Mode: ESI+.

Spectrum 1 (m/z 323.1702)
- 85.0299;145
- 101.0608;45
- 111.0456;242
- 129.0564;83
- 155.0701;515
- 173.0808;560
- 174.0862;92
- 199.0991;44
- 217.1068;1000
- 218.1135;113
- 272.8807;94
Ion formula C14H27O8+; adduct and structure open. Likely class: Fatty Acyls. Estimated probability 0.98. Elutes at 0.3 min.
Peaks: 217.1068: C10H17O5+; 173.0808: C8H13O4+; 101.0608: C5H9O2+

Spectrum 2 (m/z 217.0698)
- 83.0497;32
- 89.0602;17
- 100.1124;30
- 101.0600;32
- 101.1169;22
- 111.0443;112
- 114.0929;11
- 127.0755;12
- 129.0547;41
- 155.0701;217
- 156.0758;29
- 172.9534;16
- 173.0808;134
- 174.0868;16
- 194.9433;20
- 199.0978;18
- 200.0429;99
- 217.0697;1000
Ion formula C8H10N4NaO2+; adduct and structure open. This ion alone may not settle the call. Estimated probability 0.98. Elutes at 0.6 min.
Peaks: 217.0697: precursor; 200.0429: C8H7N3NaO2+ (loss of NH3); 173.0808: C7H10N4Na+ (loss of CO2); 129.0547: C7H8NNa+•; 111.0443: C6H7O2+; 101.0600: C5H9O2+; 83.0497: C5H7O+

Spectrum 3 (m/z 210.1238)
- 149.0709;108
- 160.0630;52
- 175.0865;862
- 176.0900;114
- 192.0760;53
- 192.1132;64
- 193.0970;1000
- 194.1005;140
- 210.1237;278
C10H16N3O2+; most likely C10H15N3O2 as [M+H]+. No structure assigned. Likely class: Benzene and substituted derivatives. Estimated probability 0.99. Elutes at 0.6 min.
Peaks: 210.1237: precursor; 193.0970: C10H13N2O2+ (loss of NH3); 192.1132: C10H14N3O+ (loss of H2O); 175.0865: C10H11N2O+ (loss of H2O + NH3); 149.0709: C8H9N2O+ (loss of C2H7NO)

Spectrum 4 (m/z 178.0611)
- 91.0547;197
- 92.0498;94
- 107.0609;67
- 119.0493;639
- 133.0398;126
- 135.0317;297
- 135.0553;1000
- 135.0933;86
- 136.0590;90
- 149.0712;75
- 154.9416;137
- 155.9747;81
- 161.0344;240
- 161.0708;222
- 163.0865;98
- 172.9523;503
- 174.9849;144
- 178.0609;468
Ion formula C8H8N3O2+; adduct and structure open. Estimated probability 0.97. Elutes at 0.6 min.
Peaks: 178.0609: precursor; 161.0344: C8H5N2O2+ (loss of NH3); 135.0553: C7H7N2O+ (loss of HNCO); 135.0317: C7H5NO2+•; 133.0398: C7H5N2O+ (loss of CH3NO); 107.0609: C6H7N2+ (loss of C2HNO2); 92.0498: C6H6N+ (loss of C2H2N2O2); 91.0547: C7H7+ (loss of CHN3O2)

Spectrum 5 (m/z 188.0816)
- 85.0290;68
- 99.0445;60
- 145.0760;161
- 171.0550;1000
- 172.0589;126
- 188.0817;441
C10H10N3O+; most likely C10H9N3O as [M+H]+. No structure assigned. Estimated probability 0.93. Elutes at 0.6 min.
Peaks: 188.0817: precursor; 171.0550: C10H7N2O+ (loss of NH3); 145.0760: C9H9N2+ (loss of HNCO)

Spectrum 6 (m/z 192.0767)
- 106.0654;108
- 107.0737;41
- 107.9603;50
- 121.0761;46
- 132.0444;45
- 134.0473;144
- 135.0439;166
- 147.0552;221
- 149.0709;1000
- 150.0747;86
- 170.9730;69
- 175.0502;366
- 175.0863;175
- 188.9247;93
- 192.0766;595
Ion formula C9H10N3O2+; adduct and structure open. Possibly formed in the source. Estimated probability 1.00. Elutes at 0.7 min.
Peaks: 192.0766: precursor; 175.0502: C9H7N2O2+ (loss of NH3); 149.0709: C8H9N2O+ (loss of HNCO); 147.0552: C8H7N2O+ (loss of CH3NO); 135.0439: C8H7O2+ (loss of CH3N3); 134.0473: C7H6N2O+•; 132.0444: C8H6NO+ (loss of CH4N2O); 121.0761: C7H9N2+ (loss of C2HNO2); 106.0654: C7H8N+ (loss of C2H2N2O2)

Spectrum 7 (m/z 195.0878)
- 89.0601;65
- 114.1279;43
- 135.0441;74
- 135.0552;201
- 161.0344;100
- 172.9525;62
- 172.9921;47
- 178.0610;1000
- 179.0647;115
Ion formula C8H11N4O2+; adduct and structure open. Estimated probability 1.00. Elutes at 0.7 min.
Peaks: 178.0610: C8H8N3O2+ (loss of NH3); 135.0552: C7H7N2O+ (loss of CH4N2O)
Structure candidates for C8H10N4O2 [M+H]+, most likely first: [3-(carbamoylamino)phenyl]urea, NC(=O)Nc1cccc(NC(N)=O)c1 (0.38); 3-(2-carbamoylhydrazinyl)benzamide, NC(=O)NNc1cccc(C(N)=O)c1 (0.04); something else (0.58)

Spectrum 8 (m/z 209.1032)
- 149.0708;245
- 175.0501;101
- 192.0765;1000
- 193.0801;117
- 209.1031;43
Ion formula C9H13N4O2+; adduct and structure open. Estimated probability 1.00. Elutes at 0.8 min.
Peaks: 209.1031: precursor; 192.0765: C9H10N3O2+ (loss of NH3); 149.0708: C8H9N2O+ (loss of CH4N2O)

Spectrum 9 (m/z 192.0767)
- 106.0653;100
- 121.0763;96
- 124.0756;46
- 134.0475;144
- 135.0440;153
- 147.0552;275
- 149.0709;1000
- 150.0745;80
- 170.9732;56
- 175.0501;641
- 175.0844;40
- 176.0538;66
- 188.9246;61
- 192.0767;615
Ion formula C9H10N3O2+; adduct and structure open. Estimated probability 1.00. Elutes at 0.9 min.
Peaks: 192.0767: precursor; 175.0501: C9H7N2O2+ (loss of NH3); 149.0709: C8H9N2O+ (loss of HNCO); 147.0552: C8H7N2O+ (loss of CH3NO); 135.0440: C8H7O2+ (loss of CH3N3); 134.0475: C7H6N2O+•; 124.0756: C7H10NO+ (loss of C2N2O); 121.0763: C7H9N2+ (loss of C2HNO2); 106.0653: C7H8N+ (loss of C2H2N2O2)

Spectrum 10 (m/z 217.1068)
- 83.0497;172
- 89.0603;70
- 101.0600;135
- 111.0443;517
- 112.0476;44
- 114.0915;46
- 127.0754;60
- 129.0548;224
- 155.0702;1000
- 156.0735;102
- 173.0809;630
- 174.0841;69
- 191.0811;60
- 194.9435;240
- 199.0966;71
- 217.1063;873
Ion formula C10H17O5+; adduct and structure open. Estimated probability 0.99. Elutes at 0.9 min.
Peaks: 217.1063: precursor; 199.0966: C10H15O4+ (loss of H2O); 173.0809: C8H13O4+ (loss of C2H4O); 129.0548: C6H9O3+ (loss of C4H8O2); 127.0754: C7H11O2+ (loss of C3H6O3); 111.0443: C6H7O2+; 101.0600: C5H9O2+; 89.0603: C4H9O2+; 83.0497: C5H7O+

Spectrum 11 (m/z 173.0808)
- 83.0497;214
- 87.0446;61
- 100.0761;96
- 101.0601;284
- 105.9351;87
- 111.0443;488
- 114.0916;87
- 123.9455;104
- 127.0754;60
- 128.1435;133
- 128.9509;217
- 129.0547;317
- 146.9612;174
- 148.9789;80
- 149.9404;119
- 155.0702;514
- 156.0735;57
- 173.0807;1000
Ion formula C8H13O4+; adduct and structure open. Possibly formed in the source. Estimated probability 0.99. Elutes at 0.9 min.
Peaks: 173.0807: precursor; 129.0547: C6H9O3+ (loss of C2H4O); 127.0754: C7H11O2+ (loss of CH2O2); 111.0443: C6H7O2+ (loss of C2H6O2); 101.0601: C5H9O2+ (loss of C3H4O2); 87.0446: C4H7O2+ (loss of C4H6O2); 83.0497: C5H7O+ (loss of C3H6O3)

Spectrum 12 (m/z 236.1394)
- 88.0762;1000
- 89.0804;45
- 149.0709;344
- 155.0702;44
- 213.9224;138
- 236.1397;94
C12H18N3O2+; most likely C12H17N3O2 as [M+H]+. No structure assigned. Estimated probability 0.96. Elutes at 1.0 min.
Peaks: 236.1397: precursor; 149.0709: C8H9N2O+ (loss of C4H9NO); 88.0762: C4H10NO+
Structure candidates for C12H17N3O2 [M+H]+, most likely first: N-(3-amino-4-methylphenyl)morpholine-4-carboxamide, Cc1ccc(NC(=O)N2CCOCC2)cc1N (0.23); N-(5-amino-2-methylphenyl)morpholine-4-carboxamide, Cc1ccc(N)cc1NC(=O)N1CCOCC1 (0.05); something else (0.72)

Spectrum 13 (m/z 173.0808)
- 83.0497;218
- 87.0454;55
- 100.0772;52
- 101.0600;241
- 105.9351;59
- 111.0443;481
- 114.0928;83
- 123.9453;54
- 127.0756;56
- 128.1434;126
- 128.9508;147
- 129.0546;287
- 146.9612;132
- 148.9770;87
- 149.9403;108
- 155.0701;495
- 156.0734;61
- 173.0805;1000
Ion formula C8H13O4+; adduct and structure open. Possibly formed in the source. Estimated probability 0.99. Elutes at 1.0 min.
Peaks: 173.0805: precursor; 129.0546: C6H9O3+ (loss of C2H4O); 127.0756: C7H11O2+ (loss of CH2O2); 111.0443: C6H7O2+ (loss of C2H6O2); 101.0600: C5H9O2+ (loss of C3H4O2); 83.0497: C5H7O+ (loss of C3H6O3)

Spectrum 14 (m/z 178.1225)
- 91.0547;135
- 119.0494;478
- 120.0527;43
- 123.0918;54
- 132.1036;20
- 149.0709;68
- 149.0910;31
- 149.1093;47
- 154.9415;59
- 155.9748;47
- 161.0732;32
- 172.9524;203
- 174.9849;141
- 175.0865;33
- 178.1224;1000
Ion formula C11H16NO+; adduct and structure open. Estimated probability 1.00. Elutes at 1.0 min.
Peaks: 178.1224: precursor; 119.0494: C8H7O+ (loss of C3H9N); 91.0547: C7H7+ (loss of C4H9NO)

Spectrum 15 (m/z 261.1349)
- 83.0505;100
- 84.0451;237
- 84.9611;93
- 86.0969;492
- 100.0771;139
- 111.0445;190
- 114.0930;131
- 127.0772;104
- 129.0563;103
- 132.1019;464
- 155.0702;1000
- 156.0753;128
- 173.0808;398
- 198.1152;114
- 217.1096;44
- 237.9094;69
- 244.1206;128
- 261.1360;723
Ion formula C13H17N4O2+; adduct and structure open. This ion alone may not settle the call. Estimated probability 0.90. Elutes at 1.1 min.
Peaks: 261.1360: precursor; 217.1096: C11H13N4O+ (loss of C2H4O); 111.0445: C6H7O2+; 86.0969: C5H12N+; 84.0451: C4H6NO+

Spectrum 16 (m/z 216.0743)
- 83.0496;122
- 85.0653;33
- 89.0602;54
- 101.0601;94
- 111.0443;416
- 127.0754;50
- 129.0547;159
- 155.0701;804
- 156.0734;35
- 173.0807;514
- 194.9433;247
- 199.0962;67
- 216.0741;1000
Ion formula C9H11N3NaO2+; adduct and structure open. This ion alone may not settle the call. Estimated probability 0.91. Elutes at 1.1 min.
Peaks: 216.0741: precursor; 129.0547: C7H8NNa+•; 127.0754: C7H11O2+ (loss of C2N3Na); 111.0443: C6H7O2+; 101.0601: C5H9O2+; 85.0653: C5H9O+; 83.0496: C5H7O+

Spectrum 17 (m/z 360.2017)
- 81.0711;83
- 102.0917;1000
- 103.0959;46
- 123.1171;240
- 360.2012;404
C17H30NO7+; most likely C17H29NO7 as [M+H]+. No structure assigned. Estimated probability 0.92. Elutes at 1.2 min.
Peaks: 360.2012: precursor; 123.1171: C9H15+; 102.0917: C5H12NO+
Structure candidates for C17H29NO7 [M+H]+, most likely first: CC1(C)CC(OC(=O)CC(CC(=O)O)C(=O)O)CC(C)(C)N1CCO (in silico) (0.13); something else (0.87)

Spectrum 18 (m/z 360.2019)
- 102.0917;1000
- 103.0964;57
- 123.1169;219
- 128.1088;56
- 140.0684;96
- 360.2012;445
C17H30NO7+; most likely C17H29NO7 as [M+H]+. No structure assigned. Estimated probability 0.91. Elutes at 1.3 min.
Peaks: 360.2012: precursor; 123.1169: C9H15+; 102.0917: C5H12NO+
Structure candidates for C17H29NO7 [M+H]+, most likely first: CC1(C)CC(OC(=O)CC(CC(=O)O)C(=O)O)CC(C)(C)N1CCO (in silico) (0.13); something else (0.87)

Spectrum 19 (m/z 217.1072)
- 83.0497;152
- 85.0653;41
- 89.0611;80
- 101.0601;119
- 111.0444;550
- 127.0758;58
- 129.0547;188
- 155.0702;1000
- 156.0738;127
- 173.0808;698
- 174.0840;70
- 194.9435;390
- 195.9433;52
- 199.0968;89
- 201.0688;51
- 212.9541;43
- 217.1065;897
Ion formula C10H17O5+; adduct and structure open. Estimated probability 0.99. Elutes at 1.3 min.
Peaks: 217.1065: precursor; 199.0968: C10H15O4+ (loss of H2O); 173.0808: C8H13O4+ (loss of C2H4O); 129.0547: C6H9O3+ (loss of C4H8O2); 127.0758: C7H11O2+ (loss of C3H6O3); 111.0444: C6H7O2+; 101.0601: C5H9O2+; 85.0653: C5H9O+; 83.0497: C5H7O+

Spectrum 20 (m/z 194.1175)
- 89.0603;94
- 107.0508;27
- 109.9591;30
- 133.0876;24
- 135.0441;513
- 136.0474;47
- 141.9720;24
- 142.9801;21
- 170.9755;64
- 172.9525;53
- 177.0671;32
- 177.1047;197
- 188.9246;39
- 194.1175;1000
Ion formula C11H16NO2+; adduct and structure open. Estimated probability 0.98. Elutes at 1.4 min.
Peaks: 194.1175: precursor; 135.0441: C8H7O2+ (loss of C3H9N)

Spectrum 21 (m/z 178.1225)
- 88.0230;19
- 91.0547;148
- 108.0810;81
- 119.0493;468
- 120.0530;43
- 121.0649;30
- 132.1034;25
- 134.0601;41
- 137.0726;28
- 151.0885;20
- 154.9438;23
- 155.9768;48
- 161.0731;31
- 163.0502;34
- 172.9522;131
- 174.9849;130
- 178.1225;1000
Ion formula C11H16NO+; adduct and structure open. Estimated probability 1.00. Elutes at 1.4 min.
Peaks: 178.1225: precursor; 134.0601: C8H8NO+ (loss of C3H8); 121.0649: C8H9O+ (loss of C3H7N); 119.0493: C8H7O+ (loss of C3H9N); 108.0810: C7H10N+ (loss of C4H6O); 91.0547: C7H7+ (loss of C4H9NO)
Structure candidates for C11H16NO [M]+, most likely first: (2-formylphenyl)methyl-trimethylazanium, C[N+](C)(C)Cc1ccccc1C=O (0.30); trimethyl-(4-methylbenzoyl)azanium, Cc1ccc(C(=O)[N+](C)(C)C)cc1 (0.16); (3-formylphenyl)methyl-trimethylazanium, C[N+](C)(C)Cc1cccc(C=O)c1 (0.05); [(E)-2-(4-hydroxyphenyl)ethenyl]-trimethylazanium, C[N+](C)(C)C=Cc1ccc(O)cc1 (0.04); something else (0.45)

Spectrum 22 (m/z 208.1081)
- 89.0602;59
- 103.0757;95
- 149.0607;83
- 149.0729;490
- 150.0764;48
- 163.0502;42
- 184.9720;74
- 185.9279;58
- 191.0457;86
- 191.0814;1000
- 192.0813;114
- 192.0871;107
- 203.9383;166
Ion formula C10H14N3O2+; adduct and structure open. Estimated probability 0.96. Elutes at 1.4 min.
Peaks: 191.0814: C10H11N2O2+ (loss of NH3); 163.0502: C8H7N2O2+ (loss of C2H7N); 149.0607: C9H9O2+ (loss of CH5N3); 103.0757: C5H11O2+

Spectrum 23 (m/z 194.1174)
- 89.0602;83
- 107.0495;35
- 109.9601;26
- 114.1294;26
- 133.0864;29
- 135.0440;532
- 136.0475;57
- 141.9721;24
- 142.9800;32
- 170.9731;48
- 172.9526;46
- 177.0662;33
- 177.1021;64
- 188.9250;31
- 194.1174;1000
Ion formula C11H16NO2+; adduct and structure open. Estimated probability 0.99. Elutes at 1.5 min.
Peaks: 194.1174: precursor; 135.0440: C8H7O2+ (loss of C3H9N); 107.0495: C7H7O+ (loss of C4H9NO)

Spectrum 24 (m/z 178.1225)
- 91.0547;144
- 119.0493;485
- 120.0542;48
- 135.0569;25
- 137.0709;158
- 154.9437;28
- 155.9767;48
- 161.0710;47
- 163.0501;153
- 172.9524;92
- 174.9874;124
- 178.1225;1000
Ion formula C11H16NO+; adduct and structure open. Estimated probability 0.95. Elutes at 1.5 min.
Peaks: 178.1225: precursor; 119.0493: C8H7O+ (loss of C3H9N); 91.0547: C7H7+ (loss of C4H9NO)

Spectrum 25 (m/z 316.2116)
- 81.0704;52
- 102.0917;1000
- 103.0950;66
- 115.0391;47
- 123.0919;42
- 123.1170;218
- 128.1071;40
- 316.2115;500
C16H30NO5+; most likely C16H29NO5 as [M+H]+. No structure assigned. Likely class: Fatty Acyls. Estimated probability 0.92. Elutes at 1.6 min.
Peaks: 316.2115: precursor; 128.1071: C7H14NO+; 123.1170: C9H15+; 115.0391: C5H7O3+; 102.0917: C5H12NO+; 81.0704: C6H9+
Structure candidates for C16H29NO5 [M+H]+, most likely first: COC(=O)CCC(=O)OCCN1C(C)(C)CC(O)CC1(C)C (0.11); CC1(C)CC(OC(=O)CCCC(=O)O)CC(C)(C)N1CCO (in silico) (0.03); COC(=O)CCC(=O)OC1CC(C)(C)N(CCO)C(C)(C)C1 (in silico) (0.03); something else (0.83)

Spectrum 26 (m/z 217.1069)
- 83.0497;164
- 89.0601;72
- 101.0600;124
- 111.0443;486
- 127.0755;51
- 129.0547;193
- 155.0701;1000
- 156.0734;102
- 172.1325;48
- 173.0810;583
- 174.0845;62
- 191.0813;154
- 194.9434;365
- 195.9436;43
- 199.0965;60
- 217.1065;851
Ion formula C10H17O5+; adduct and structure open. Estimated probability 0.99. Elutes at 1.7 min.
Peaks: 217.1065: precursor; 199.0965: C10H15O4+ (loss of H2O); 173.0810: C8H13O4+ (loss of C2H4O); 129.0547: C6H9O3+ (loss of C4H8O2); 127.0755: C7H11O2+ (loss of C3H6O3); 111.0443: C6H7O2+; 101.0600: C5H9O2+; 89.0601: C4H9O2+; 83.0497: C5H7O+

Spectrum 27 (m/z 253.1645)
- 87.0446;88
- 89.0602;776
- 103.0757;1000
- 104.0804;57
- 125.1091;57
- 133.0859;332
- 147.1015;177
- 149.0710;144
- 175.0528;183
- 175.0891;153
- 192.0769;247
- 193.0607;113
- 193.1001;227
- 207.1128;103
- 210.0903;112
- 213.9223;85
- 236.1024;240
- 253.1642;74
C11H25O6+; most likely C11H24O6 as [M+H]+. No structure assigned. Likely class: Organooxygen compounds. Estimated probability 0.98. Elutes at 1.7 min.
Peaks: 253.1642: precursor; 147.1015: C7H15O3+; 103.0757: C5H11O2+; 89.0602: C4H9O2+; 87.0446: C4H7O2+
Structure candidates for C11H24O6 [M+H]+, most likely first: 2,5,8,11,14-Pentaoxahexadecan-16-ol, COCCOCCOCCOCCOCCO (0.19); something else (0.81)

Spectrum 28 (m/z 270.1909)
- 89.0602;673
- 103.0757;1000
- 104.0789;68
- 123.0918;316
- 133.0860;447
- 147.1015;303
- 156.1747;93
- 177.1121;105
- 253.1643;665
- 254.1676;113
[M+NH4]+ of C11H24O6: 2,5,8,11,14-Pentaoxahexadecan-16-ol, COCCOCCOCCOCCOCCO. Likely class: Organooxygen compounds. Estimated probability 0.93. Elutes at 1.7 min.
Peaks: 253.1643: C11H25O6+ (loss of NH3); 177.1121: C8H17O4+ (loss of C3H11NO2); 156.1747: C10H22N+; 147.1015: C7H15O3+ (piece *CCOCCOCCOC); 103.0757: C5H11O2+ (piece *CCOCCOC); 89.0602: C4H9O2+
Structure candidates for C11H24O6 [M+NH4]+, most likely first: 2,5,8,11,14-Pentaoxahexadecan-16-ol, COCCOCCOCCOCCOCCO (0.93); something else (0.07)

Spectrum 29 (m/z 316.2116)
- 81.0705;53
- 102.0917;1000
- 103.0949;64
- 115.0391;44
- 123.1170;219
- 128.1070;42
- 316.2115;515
C16H30NO5+; most likely C16H29NO5 as [M+H]+. No structure assigned. Likely class: Fatty Acyls. Estimated probability 0.92. Elutes at 1.8 min.
Peaks: 316.2115: precursor; 128.1070: C7H14NO+; 123.1170: C9H15+; 115.0391: C5H7O3+; 102.0917: C5H12NO+; 81.0705: C6H9+
Structure candidates for C16H29NO5 [M+H]+, most likely first: COC(=O)CCC(=O)OCCN1C(C)(C)CC(O)CC1(C)C (0.11); CC1(C)CC(OC(=O)CCCC(=O)O)CC(C)(C)N1CCO (in silico) (0.03); COC(=O)CCC(=O)OC1CC(C)(C)N(CCO)C(C)(C)C1 (in silico) (0.03); something else (0.83)

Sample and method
Sample origin: Homo sapiens
Mass spectrometer: Q Exactive
Study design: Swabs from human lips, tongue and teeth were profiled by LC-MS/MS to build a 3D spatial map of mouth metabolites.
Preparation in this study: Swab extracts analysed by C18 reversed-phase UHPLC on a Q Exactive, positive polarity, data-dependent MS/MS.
Material: mouth swab
Method: C18 RP-UHPLC, Q Exactive, positive mode
Study: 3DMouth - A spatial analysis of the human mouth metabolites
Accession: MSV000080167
